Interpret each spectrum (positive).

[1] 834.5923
816.580:12[C44H82NO12+ loss of H2O] 575.502:20[C37H67O4+] 493.479:23 492.477:65[C32H62NO2+] 474.467:14[C32H60NO+] 264.269:45[C18H34N+] 254.247:15[C16H32NO+] 237.241:18 236.238:100[C16H30N+] 184.074:22[C9H12O4+•]
Likely formula C44H83NO13 ([M+H]+, ion C44H84NO13+). Likely class: Sphingolipids. Observed at 8.9 min.

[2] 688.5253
547.506:18[C36H67O3+] 364.261:25[C18H39NO4P+] 350.246:14[C17H37NO4P+] 340.293:22 339.290:95[C21H39O3+] 326.276:24 325.274:100[C20H37O3+] 279.267:10[C19H35O+] 265.253:12[C18H33O+] 135.116:10[C10H15+]
The ion is C38H75NO7P+. Observed at 9.0 min.

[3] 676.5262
576.507:6 575.505:10[C37H67O4+] 536.511:48 535.508:100[C35H67O3+] 311.256:14 280.263:15[C18H34NO+] 279.268:5[C19H35O+] 184.072:7 113.133:9[C8H17+] 85.102:8[C6H13+]
The ion is C37H75NO7P+. Likely class: Glycerophospholipids. Observed at 8.3 min.

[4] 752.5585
712.383:14 711.380:25 710.384:25 709.381:61 392.293:26[C20H43NO4P+] 362.278:29 361.274:100[C23H37O3+] 307.301:12[C21H39O+] 203.179:12[C15H23+] 184.074:26[C5H15NO4P+]
The ion is C43H79NO7P+. Likely class: Glycerophospholipids. Observed at 12.2 min.

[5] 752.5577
611.541:9[C41H71O3+] 393.292:7 392.293:30[C20H43NO4P+] 362.278:29 361.273:100[C23H37O3+] 307.299:12[C21H39O+] 294.317:12[C20H40N+] 203.179:13[C15H23+] 184.075:10[C5H15NO4P+] 121.103:8
The ion is C43H79NO7P+. Likely class: Glycerophospholipids. Observed at 10.5 min.

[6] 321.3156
321.315:95[precursor] 135.117:65[C10H15+] 121.101:59[C9H13+] 109.102:53[C8H13+] 97.101:49[C7H13+] 95.086:100[C7H11+] 93.071:47[C7H9+] 83.085:51[C6H11+] 81.070:51[C6H9+] 69.070:43[C5H9+]
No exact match. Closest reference: FA 18:1 ([M+H-H2O]+ 265.2526), shifted by +56.0626 (+C4H8). That gives C22H41O+. Reads as C4H8 more (longer chain). Observed at 9.2 min.

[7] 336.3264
319.300:38[C22H39O+ loss of NH3] 133.102:26[C10H13+] 121.102:29[C9H13+] 109.102:72[C8H13+] 107.086:33[C8H11+] 105.071:29[C8H9+] 97.101:33[C7H13+] 95.086:100[C7H11+] 83.086:55[C6H11+] 81.070:53[C6H9+]
Likely formula C22H41NO ([M+H]+, ion C22H42NO+). Observed at 8.8 min.

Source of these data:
Sample origin: Homo sapiens
MS platform: maXis
Time: time point 7
Extract: methanol
Material: saliva
Project: SEED - Saliva Metabolomics
Tags: SEED, Saliva
